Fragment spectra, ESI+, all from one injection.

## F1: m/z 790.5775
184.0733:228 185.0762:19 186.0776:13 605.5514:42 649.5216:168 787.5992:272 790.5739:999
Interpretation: [M+H]+ of PC O-38:7, C46H80NO7P (rule-based lipid annotation). Sum composition; the individual chains are not resolved. tR 6.4 min.
Assigned peaks: 790.5739 precursor; 649.5216 C43H69O4+; 605.5514 C39H73O4+; 184.0733 C5H15NO4P+

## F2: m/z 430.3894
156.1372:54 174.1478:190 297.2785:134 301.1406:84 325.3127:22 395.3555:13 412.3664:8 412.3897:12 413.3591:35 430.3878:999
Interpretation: C25H52NO4+; most likely C25H51NO4 as [M+H]+. No structure assigned. Class: Fatty Acyls. tR 4.0 min.
Assigned peaks: 430.3878 precursor; 413.3591 C25H49O4+; 297.2785 C19H37O2+; 174.1478 C9H20NO2+; 156.1372 C9H18NO+
Structure candidates for C25H51NO4 [M+H]+, most likely first: CCCCCCCCCCCCCCCC(=O)OC(C)CN(CC(C)O)CC(C)O (in silico): 0.17; other: 0.83

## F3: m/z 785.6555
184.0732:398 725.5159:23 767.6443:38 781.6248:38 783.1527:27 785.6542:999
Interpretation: Level 3: SM 40:2;O2 | C45H89N2O6P | [M+H]+. tR 7.1 min.
Assigned peaks: 785.6542 precursor; 767.6443 C45H88N2O5P+; 184.0732 C5H15NO4P+

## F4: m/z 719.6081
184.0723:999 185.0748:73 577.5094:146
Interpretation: Level 3: SM 35:0;O2 | C40H83N2O6P | [M+H]+. Only the total of carbons and double bonds is known. tR 6.4 min.
Assigned peaks: 184.0723 C5H15NO4P+

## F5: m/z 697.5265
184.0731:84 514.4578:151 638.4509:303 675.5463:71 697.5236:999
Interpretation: [M+Na]+ of SM 32:1;O2, C37H75N2O6P. tR 5.0 min.
Assigned peaks: 697.5236 precursor; 638.4509 C34H66NNaO6P+

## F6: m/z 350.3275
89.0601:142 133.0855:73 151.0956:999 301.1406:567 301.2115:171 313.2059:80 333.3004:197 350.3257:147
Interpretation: C19H44NO4+; most likely C19H40O4 as [M+NH4]+. No structure assigned. Class: Organooxygen compounds. tR 2.2 min.
Assigned peaks: 350.3257 precursor; 333.3004 C19H41O4+; 151.0956 C6H15O4+
Structure candidates for C19H40O4 [M+NH4]+, most likely first: 2-[2-(2-tridecoxyethoxy)ethoxy]ethanol, CCCCCCCCCCCCCOCCOCCOCCO: 0.50; other: 0.50

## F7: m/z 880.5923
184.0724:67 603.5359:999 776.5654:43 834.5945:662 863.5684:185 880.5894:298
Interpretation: Composition C45H87NO13P+; not identified further. Class: Glycerophospholipids. tR 6.0 min.
Assigned peaks: 880.5894 precursor; 863.5684 C45H84O13P+; 603.5359 C39H71O4+; 184.0724 C5H15NO4P+

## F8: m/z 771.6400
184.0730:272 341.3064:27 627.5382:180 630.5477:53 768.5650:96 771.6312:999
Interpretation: [M+H]+ of SM 39:2;O2, C44H87N2O6P (rule-based lipid annotation). Sum composition; the individual chains are not resolved. tR 6.9 min.
Assigned peaks: 771.6312 precursor; 184.0730 C5H15NO4P+

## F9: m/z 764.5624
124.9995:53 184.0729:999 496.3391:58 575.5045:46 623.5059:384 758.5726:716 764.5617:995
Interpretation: [M+H]+ of PC O-36:6, C44H78NO7P (rule-based lipid annotation). Only the total of carbons and double bonds is known. tR 6.1 min.
Assigned peaks: 764.5617 precursor; 623.5059 C41H67O4+; 575.5045 C37H67O4+; 496.3391 C24H51NO7P+; 184.0729 C5H15NO4P+; 124.9995 C2H6O4P+

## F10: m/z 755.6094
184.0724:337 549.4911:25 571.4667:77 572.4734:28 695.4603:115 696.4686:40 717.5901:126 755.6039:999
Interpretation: C43H84N2O6P+; most likely C43H83N2O6P as [M+H]+. No structure assigned. Class: Sphingolipids. tR 6.0 min.
Assigned peaks: 755.6039 precursor; 717.5901 C40H82N2O6P+; 184.0724 C5H15NO4P+

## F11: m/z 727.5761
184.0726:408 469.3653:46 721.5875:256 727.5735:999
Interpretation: [M+H]+ of SM 36:3;O2, C41H79N2O6P (rule-based lipid annotation). Sum composition; the individual chains are not resolved. tR 5.4 min.
Assigned peaks: 727.5735 precursor; 184.0726 C5H15NO4P+

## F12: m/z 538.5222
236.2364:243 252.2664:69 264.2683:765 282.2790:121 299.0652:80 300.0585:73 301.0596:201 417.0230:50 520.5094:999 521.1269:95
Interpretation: [M+H]+ of Cer 34:1;O2, C34H67NO3 (rule-based lipid annotation). tR 6.9 min.
Assigned peaks: 520.5094 C34H66NO2+; 282.2790 C18H36NO+; 264.2683 C18H34N+; 252.2664 C17H34N+; 236.2364 C16H30N+

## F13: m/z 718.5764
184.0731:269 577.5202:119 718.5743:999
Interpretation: ether phosphatidylcholine; PC O-32:1; C40H80NO7P; [M+H]+. tR 6.8 min.
Assigned peaks: 718.5743 precursor; 577.5202 C37H69O4+; 184.0731 C5H15NO4P+

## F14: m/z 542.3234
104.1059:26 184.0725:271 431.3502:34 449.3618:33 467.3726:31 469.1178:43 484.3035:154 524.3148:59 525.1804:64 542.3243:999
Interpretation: lysophosphatidylcholine; LPC 20:5; C28H48NO7P; [M+H]+. tR 0.9 min.
Assigned peaks: 542.3243 precursor; 524.3148 C28H47NO6P+; 449.3618 C28H49O4+; 184.0725 C5H15NO4P+; 104.1059 C5H14NO+

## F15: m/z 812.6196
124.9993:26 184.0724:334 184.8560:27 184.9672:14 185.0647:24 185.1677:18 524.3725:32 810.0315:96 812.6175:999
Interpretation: phosphatidylcholine; PC 38:3; C46H86NO8P; [M+H]+. Sum composition; the individual chains are not resolved. tR 7.0 min.
Assigned peaks: 812.6175 precursor; 524.3725 C26H55NO7P+; 184.0724 C5H15NO4P+; 124.9993 C2H6O4P+

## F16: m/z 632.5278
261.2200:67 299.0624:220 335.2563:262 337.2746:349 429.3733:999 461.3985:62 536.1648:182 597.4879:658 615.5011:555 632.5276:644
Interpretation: Level 3: DG 18:2_18:3 | C39H66O5 | [M+NH4]+. tR 6.9 min.
Assigned peaks: 632.5276 precursor; 615.5011 C39H67O5+; 597.4879 C39H65O4+; 461.3985 C30H53O3+; 429.3733 C29H49O2+; 337.2746 C21H37O3+; 335.2563 C21H35O3+; 261.2200 C18H29O+

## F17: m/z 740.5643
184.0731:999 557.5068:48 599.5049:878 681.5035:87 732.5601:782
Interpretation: [M+H]+ of PC O-34:4, C42H78NO7P (rule-based lipid annotation). Only the total of carbons and double bonds is known. tR 5.9 min.
Assigned peaks: 599.5049 C39H67O4+; 184.0731 C5H15NO4P+

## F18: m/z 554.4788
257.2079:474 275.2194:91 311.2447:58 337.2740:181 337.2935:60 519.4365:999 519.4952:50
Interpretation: diacylglycerol; DG 12:0_18:2; C33H60O5; [M+NH4]+. Chain lengths come from the fragments; sn-positions and double-bond positions are open. tR 6.4 min.
Assigned peaks: 519.4365 C33H59O4+; 337.2740 C21H37O3+; 275.2194 C15H31O4+

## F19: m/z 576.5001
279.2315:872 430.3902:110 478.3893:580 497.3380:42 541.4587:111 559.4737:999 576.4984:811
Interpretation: Composition C36H66NO4+; not identified further. tR 4.0 min.
Assigned peaks: 576.4984 precursor; 559.4737 C36H63O4+; 541.4587 C36H61O3+; 478.3893 C29H52NO4+; 430.3902 C25H52NO4+; 279.2315 C18H31O2+

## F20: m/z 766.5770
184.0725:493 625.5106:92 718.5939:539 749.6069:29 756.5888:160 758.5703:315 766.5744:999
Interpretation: [M+H]+ of PC O-36:5, C44H80NO7P (rule-based lipid annotation). Only the total of carbons and double bonds is known. tR 6.1 min.
Assigned peaks: 766.5744 precursor; 184.0725 C5H15NO4P+

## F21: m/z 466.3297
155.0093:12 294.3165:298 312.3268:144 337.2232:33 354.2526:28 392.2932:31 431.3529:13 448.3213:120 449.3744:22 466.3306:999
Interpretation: C23H49NO6P+; most likely C23H48NO6P as [M+H]+. No structure assigned. tR 2.9 min.
Assigned peaks: 466.3306 precursor; 448.3213 C23H47NO5P+; 392.2932 C20H43NO4P+; 312.3268 C20H42NO+; 294.3165 C20H40N+; 155.0093 C3H8O5P+

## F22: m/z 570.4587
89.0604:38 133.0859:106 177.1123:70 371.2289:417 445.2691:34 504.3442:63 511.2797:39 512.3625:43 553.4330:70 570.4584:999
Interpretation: C29H64NO9+; most likely C29H60O9 as [M+NH4]+. No structure assigned. tR 1.9 min.
Assigned peaks: 570.4584 precursor; 553.4330 C29H61O9+; 371.2289 C16H35O9+; 177.1123 C8H17O4+; 133.0859 C6H13O3+; 89.0604 C4H9O2+
Structure candidates for C29H60O9 [M+NH4]+, most likely first: CCCCCCCCCCCC(C)OCCOCCOCCOCCOCCOCCOCCOCCO: 0.23; CCCCCCCCCCCCCOCCOCCOCCOCCOCCOCCOCCOCCO: 0.06; CCCCCCC(CCCCCC)OCCOCCOCCOCCOCCOCCOCCOCCO (in silico): 0.03; other: 0.68

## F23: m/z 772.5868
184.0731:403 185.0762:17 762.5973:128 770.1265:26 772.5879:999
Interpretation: Composition C43H83NO8P+; not identified further. Class: Glycerophospholipids. tR 6.5 min.
Assigned peaks: 772.5879 precursor; 184.0731 C5H15NO4P+

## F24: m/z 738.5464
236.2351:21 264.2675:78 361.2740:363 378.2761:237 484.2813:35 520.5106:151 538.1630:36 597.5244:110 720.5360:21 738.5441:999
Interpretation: Composition C42H77NO7P+; not identified further. Class: Glycerophospholipids. tR 6.9 min.
Assigned peaks: 738.5441 precursor; 720.5360 C42H75NO6P+; 597.5244 C40H69O3+; 520.5106 C34H66NO2+; 484.2813 C25H43NO6P+; 361.2740 C23H37O3+; 264.2675 C18H34N+; 236.2351 C16H30N+

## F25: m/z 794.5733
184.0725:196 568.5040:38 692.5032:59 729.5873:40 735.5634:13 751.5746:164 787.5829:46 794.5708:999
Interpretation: Composition C45H81NO8P+; not identified further. Class: Glycerophospholipids. tR 6.0 min.
Assigned peaks: 794.5708 precursor; 735.5634 C44H80O6P+; 184.0725 C5H15NO4P+

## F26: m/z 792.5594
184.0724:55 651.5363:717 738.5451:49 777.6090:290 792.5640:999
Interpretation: The ion is best explained as C45H79NO8P+. tR 6.9 min.
Assigned peaks: 738.5451 C42H77NO7P+; 651.5363 C43H71O4+; 184.0724 C5H15NO4P+

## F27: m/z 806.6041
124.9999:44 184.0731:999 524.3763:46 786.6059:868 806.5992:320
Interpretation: The ion is best explained as C47H85NO7P+. tR 6.7 min.
Assigned peaks: 806.5992 precursor; 184.0731 C5H15NO4P+; 124.9999 C2H6O4P+

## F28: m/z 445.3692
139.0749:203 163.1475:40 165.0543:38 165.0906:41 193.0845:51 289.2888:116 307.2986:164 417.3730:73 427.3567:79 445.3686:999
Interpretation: Composition C29H49O3+; not identified further. tR 5.9 min.
Assigned peaks: 445.3686 precursor; 427.3567 C29H47O2+; 417.3730 C28H49O2+; 307.2986 C21H39O+; 289.2888 C21H37+; 193.0845 C11H13O3+; 165.0906 C10H13O2+; 165.0543 C9H9O3+; 163.1475 C12H19+; 139.0749 C8H11O2+

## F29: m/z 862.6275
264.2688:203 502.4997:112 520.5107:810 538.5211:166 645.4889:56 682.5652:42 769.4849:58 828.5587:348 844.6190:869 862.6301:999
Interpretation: C46H87NO13, [M+H]+: Hex2Cer 18:1;O2/16:0 or an isomer (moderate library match). Double-bond positions are not determined. (dihexosylceramide). tR 5.9 min.
Assigned peaks: 862.6301 precursor; 844.6190 C46H86NO12+; 682.5652 C40H76NO7+; 538.5211 C34H68NO3+; 520.5107 C34H66NO2+; 502.4997 C34H64NO+; 264.2688 C18H34N+

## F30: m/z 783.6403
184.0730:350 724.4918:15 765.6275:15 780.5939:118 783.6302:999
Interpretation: Fragments are those of a sphingomyelin. Mass fits SM 40:3;O2, C45H87N2O6P, as [M+H]+. tR 6.7 min.
Assigned peaks: 783.6302 precursor; 765.6275 C45H86N2O5P+; 184.0730 C5H15NO4P+

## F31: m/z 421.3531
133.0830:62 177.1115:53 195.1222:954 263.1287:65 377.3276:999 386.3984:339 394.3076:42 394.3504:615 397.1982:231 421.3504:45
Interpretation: Composition C23H49O6+; not identified further. Another ion of the same compound would help confirm this. tR 2.1 min.
Assigned peaks: 421.3504 precursor; 377.3276 C21H45O5+; 195.1222 C8H19O5+

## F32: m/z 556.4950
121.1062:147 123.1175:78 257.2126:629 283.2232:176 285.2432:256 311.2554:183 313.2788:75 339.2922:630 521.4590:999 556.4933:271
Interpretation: Composition C33H66NO5+; not identified further. Class: Glycerolipids. tR 6.8 min.
Assigned peaks: 556.4933 precursor; 521.4590 C33H61O4+; 311.2554 C19H35O3+; 285.2432 C17H33O3+; 123.1175 C9H15+

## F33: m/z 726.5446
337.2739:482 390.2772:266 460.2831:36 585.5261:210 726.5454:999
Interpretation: [M+H]+ of PE O-36:4, C41H76NO7P. tR 6.8 min.
Assigned peaks: 726.5454 precursor; 585.5261 C39H69O3+; 460.2831 C23H43NO6P+; 337.2739 C21H37O3+

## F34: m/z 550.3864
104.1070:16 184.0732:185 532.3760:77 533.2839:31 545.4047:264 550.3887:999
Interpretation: [M+H]+ of LPC 20:1, C28H56NO7P (rule-based lipid annotation). tR 2.4 min.
Assigned peaks: 550.3887 precursor; 532.3760 C28H55NO6P+; 184.0732 C5H15NO4P+; 104.1070 C5H14NO+

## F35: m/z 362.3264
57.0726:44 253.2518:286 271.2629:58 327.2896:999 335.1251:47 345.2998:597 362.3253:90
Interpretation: Composition C20H44NO4+; not identified further. Class: Glycerolipids. tR 3.1 min.
Assigned peaks: 362.3253 precursor; 345.2998 C20H41O4+; 327.2896 C20H39O3+; 271.2629 C17H35O2+; 253.2518 C17H33O+

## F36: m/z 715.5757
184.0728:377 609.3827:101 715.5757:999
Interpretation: sphingomyelin; SM 35:2;O2; C40H79N2O6P; [M+H]+. tR 5.6 min.
Assigned peaks: 715.5757 precursor; 184.0728 C5H15NO4P+

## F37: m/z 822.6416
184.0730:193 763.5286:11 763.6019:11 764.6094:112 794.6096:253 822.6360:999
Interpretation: ether phosphatidylcholine; PC O-40:5; C48H88NO7P; [M+H]+. Only the total of carbons and double bonds is known. tR 7.1 min.
Assigned peaks: 822.6360 precursor; 794.6096 C46H85NO7P+; 763.6019 C46H84O6P+; 184.0730 C5H15NO4P+

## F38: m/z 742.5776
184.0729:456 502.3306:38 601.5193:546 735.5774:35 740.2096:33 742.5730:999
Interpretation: ether phosphatidylcholine; PC O-34:3; C42H80NO7P; [M+H]+. Sum composition; the individual chains are not resolved. tR 6.4 min.
Assigned peaks: 742.5730 precursor; 601.5193 C39H69O4+; 502.3306 C26H49NO6P+; 184.0729 C5H15NO4P+

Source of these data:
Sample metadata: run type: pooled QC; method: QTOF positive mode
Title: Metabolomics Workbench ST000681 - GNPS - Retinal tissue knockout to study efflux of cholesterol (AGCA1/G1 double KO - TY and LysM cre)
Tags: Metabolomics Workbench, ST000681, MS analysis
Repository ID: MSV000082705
